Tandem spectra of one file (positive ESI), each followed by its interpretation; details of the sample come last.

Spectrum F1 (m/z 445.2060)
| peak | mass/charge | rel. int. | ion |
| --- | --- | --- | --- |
| 1 | 111.0416 | 4 |  |
| 2 | 193.0843 | 8 |  |
| 3 | 200.1187 | 5 |  |
| 4 | 235.1321 | 5 | C14H19O3+ |
| 5 | 247.1317 | 16 | C15H19O3+ |
| 6 | 248.1311 | 5 |  |
| 7 | 265.1434 | 100 | C15H21O4+ |
| 8 | 266.1451 | 20 |  |
| 9 | 267.1576 | 5 |  |
| 10 | 283.1502 | 5 |  |
ID: [M+H]+ of C21H32O10; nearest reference OC1C(OC2CC3(C)COC(C)(C2)C3(O)C=CC(C)=CC(=O)O)OC(CO)C(O)C1O, or a close isomer. Belongs to Lipids and lipid-like molecules / Prenol lipids. Observed at 2.9 min.

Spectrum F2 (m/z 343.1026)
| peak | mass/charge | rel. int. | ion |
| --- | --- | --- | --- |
| 1 | 137.0588 | 10 | C8H9O2+ |
| 2 | 140.0441 | 6 |  |
| 3 | 155.0677 | 5 |  |
| 4 | 177.0900 | 6 | C11H13O2+ |
| 5 | 181.0492 | 100 | C9H9O4+ |
| 6 | 182.0514 | 10 |  |
| 7 | 199.0613 | 10 | C9H11O5+ |
| 8 | 325.0903 | 9 | C15H17O8+ |
| 9 | 341.1962 | 9 |  |
| 10 | 343.1028 | 9 | precursor |
ID: Ion formula C15H19O9+; adduct and structure open. Estimated probability 0.99. Observed at 3.3 min.

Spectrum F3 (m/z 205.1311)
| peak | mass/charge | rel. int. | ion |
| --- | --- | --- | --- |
| 1 | 130.0870 | 1 |  |
| 2 | 175.0417 | 1 |  |
| 3 | 178.1194 | 11 | C9H17NNaO+ |
| 4 | 179.1231 | 1 |  |
| 5 | 187.1327 | 1 |  |
| 6 | 188.1115 | 1 |  |
| 7 | 196.1349 | 2 |  |
| 8 | 202.0901 | 1 |  |
| 9 | 205.1315 | 100 | precursor |
ID: Ion formula C10H18N2NaO+; adduct and structure open. Estimated probability 0.94. Observed at 3.6 min.

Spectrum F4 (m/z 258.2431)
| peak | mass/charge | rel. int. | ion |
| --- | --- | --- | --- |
| 1 | 76.0753 | 27 | C3H10NO+ |
| 2 | 77.0786 | 1 |  |
| 3 | 95.0853 | 1 | C7H11+ |
| 4 | 97.0997 | 1 |  |
| 5 | 109.1009 | 2 | C8H13+ |
| 6 | 183.1732 | 1 | C12H23O+ |
| 7 | 218.1526 | 1 |  |
| 8 | 240.2328 | 15 | C15H30NO+ |
| 9 | 241.2186 | 3 |  |
| 10 | 258.2434 | 100 | precursor |
ID: Level 2: Lauric isopropanolamide | C15H31NO2 | [M+H]+ | CCCCCCCCCCCC(=O)NCC(C)O Branching and double-bond position are not determined by this spectrum. Belongs to Fatty Acyls. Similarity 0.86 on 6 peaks. Observed at 5.9 min.

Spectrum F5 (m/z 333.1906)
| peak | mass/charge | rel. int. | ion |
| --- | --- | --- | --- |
| 1 | 111.0078 | 20 | C5H3O3+ |
| 2 | 115.0391 | 11 | C5H7O3+ |
| 3 | 129.0173 | 98 | C5H5O4+ |
| 4 | 139.0026 | 22 |  |
| 5 | 157.0476 | 56 |  |
| 6 | 185.0804 | 100 | C9H13O4+ |
| 7 | 186.0816 | 14 |  |
| 8 | 231.1202 | 65 |  |
| 9 | 259.1539 | 16 | C13H23O5+ |
| 10 | 313.1773 | 11 |  |
ID: Likely formula C16H28O7 ([M+H]+, ion C16H29O7+). Likely class: Carboxylic acids and derivatives. Estimated probability 0.98. Observed at 5.9 min.
Possible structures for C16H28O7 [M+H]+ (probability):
  CCCCOC(=O)C(O)(CC(=O)OCCC)CC(=O)OCCC (15%)
  CCCCCCOC(=O)CC(O)(CC(=O)OCC)C(=O)OCC (6%)
  CCCCOC(=O)CC(O)(CC(=O)OCCCC)C(=O)OCC (in silico) (5%)
  CCCCOC(=O)CC(O)(CC(=O)OCC)C(=O)OCCCC (in silico) (4%)
  CCCCCCOC(=O)C(O)(CC(=O)OCC)CC(=O)OCC (4%)
  not listed (66%)

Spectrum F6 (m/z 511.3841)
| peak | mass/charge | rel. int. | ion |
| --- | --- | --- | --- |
| 1 | 89.0595 | 47 | C4H9O2+ |
| 2 | 133.0857 | 65 | C6H13O3+ |
| 3 | 141.1619 | 19 |  |
| 4 | 177.1114 | 67 | C8H17O4+ |
| 5 | 185.1886 | 27 |  |
| 6 | 229.2169 | 23 | C14H29O2+ |
| 7 | 371.2275 | 25 | C16H35O9+ |
| 8 | 429.3171 | 65 |  |
| 9 | 430.3212 | 19 |  |
| 10 | 511.3828 | 100 | precursor |
ID: Likely formula C26H54O9 ([M+H]+, ion C26H55O9+). Likely class: Organooxygen compounds. Estimated probability 0.93. Observed at 6.3 min.
Possible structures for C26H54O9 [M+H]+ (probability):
  CCCCCCCCCCOCCOCCOCCOCCOCCOCCOCCOCCO (48%)
  CC(C)CCCCCCCOCCOCCOCCOCCOCCOCCOCCOCCO (5%)
  CCCCCCC(CCC)OCCOCCOCCOCCOCCOCCOCCOCCO (3%)
  not listed (44%)

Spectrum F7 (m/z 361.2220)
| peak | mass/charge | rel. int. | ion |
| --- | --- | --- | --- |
| 1 | 111.0070 | 7 | C5H3O3+ |
| 2 | 129.0177 | 86 | C5H5O4+ |
| 3 | 130.0213 | 4 |  |
| 4 | 139.0020 | 7 |  |
| 5 | 157.0126 | 7 | C6H5O5+ |
| 6 | 185.0807 | 100 | C9H13O4+ |
| 7 | 186.0834 | 12 |  |
| 8 | 259.1535 | 48 | C13H23O5+ |
| 9 | 260.1566 | 6 |  |
| 10 | 361.2200 | 3 | precursor |
ID: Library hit: Tributyl citrate; C18H32O7; [M+H]+; CCCCOC(=O)CC(O)(CC(=O)OCCCC)C(=O)OCCCC. Belongs to Organic acids and derivatives > Carboxylic acids and derivatives. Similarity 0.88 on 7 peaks. Observed at 6.6 min.

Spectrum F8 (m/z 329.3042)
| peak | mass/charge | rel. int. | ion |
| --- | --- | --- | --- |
| 1 | 109.1001 | 35 |  |
| 2 | 111.1141 | 29 |  |
| 3 | 125.0949 | 34 |  |
| 4 | 149.1309 | 47 |  |
| 5 | 157.1219 | 31 | C9H17O2+ |
| 6 | 167.1420 | 36 | C11H19O+ |
| 7 | 241.2170 | 41 | C15H29O2+ |
| 8 | 275.2737 | 68 | C20H35+ |
| 9 | 293.2826 | 100 | C20H37O+ |
| 10 | 311.2929 | 36 | C20H39O2+ |
ID: Likely formula C20H40O3 ([M+H]+, ion C20H41O3+). Estimated probability 0.95. Observed at 7.3 min.

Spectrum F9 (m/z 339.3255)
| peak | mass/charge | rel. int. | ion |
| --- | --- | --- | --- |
| 1 | 85.1003 | 39 | C6H13+ |
| 2 | 97.0997 | 37 |  |
| 3 | 121.0999 | 39 |  |
| 4 | 139.1103 | 47 |  |
| 5 | 153.1271 | 43 | C10H17O+ |
| 6 | 171.1374 | 34 | C10H19O2+ |
| 7 | 303.3054 | 81 | C22H39+ |
| 8 | 321.3149 | 100 | C22H41O+ |
| 9 | 322.3183 | 40 |  |
| 10 | 339.3240 | 47 | precursor |
ID: Ion formula C22H43O2+; adduct and structure open. Likely class: Fatty Acyls. Estimated probability 1.00. Observed at 7.9 min.

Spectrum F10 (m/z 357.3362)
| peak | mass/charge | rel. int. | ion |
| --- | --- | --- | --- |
| 1 | 121.1005 | 19 |  |
| 2 | 135.1158 | 19 | C10H15+ |
| 3 | 139.1114 | 26 | C9H15O+ |
| 4 | 149.1313 | 19 |  |
| 5 | 153.1277 | 25 | C10H17O+ |
| 6 | 157.1219 | 17 | C9H17O2+ |
| 7 | 303.3037 | 42 | C22H39+ |
| 8 | 321.3152 | 100 | C22H41O+ |
| 9 | 322.3185 | 17 |  |
| 10 | 339.3249 | 36 | C22H43O2+ |
ID: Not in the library, but it fragments like FA 22:1 offset by +18.0106 = +H2O. (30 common, 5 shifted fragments) Ion formula C22H45O3+. Treat the relationship as a lead only. Observed at 7.9 min.

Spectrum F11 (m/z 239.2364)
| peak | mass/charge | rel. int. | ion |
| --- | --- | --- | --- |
| 1 | 81.0691 | 22 | C6H9+ |
| 2 | 83.0856 | 59 | C6H11+ |
| 3 | 85.1006 | 100 | C6H13+ |
| 4 | 95.0858 | 77 | C7H11+ |
| 5 | 97.1014 | 25 | C7H13+ |
| 6 | 109.1009 | 98 | C8H13+ |
| 7 | 123.1178 | 27 | C9H15+ |
| 8 | 137.1310 | 18 |  |
| 9 | 221.2229 | 18 |  |
| 10 | 239.2351 | 25 | precursor |
ID: Ion formula C16H31O+; adduct and structure open. Likely class: Fatty Acyls. Estimated probability 1.00. Observed at 7.9 min.

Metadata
Listed for the study as a whole: Homo sapiens, environmental samples
Mass spectrometer: maXis
Preparation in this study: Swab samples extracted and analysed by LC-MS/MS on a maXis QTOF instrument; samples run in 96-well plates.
Material: house floor surface
Project: Amazon skin and environmental samples
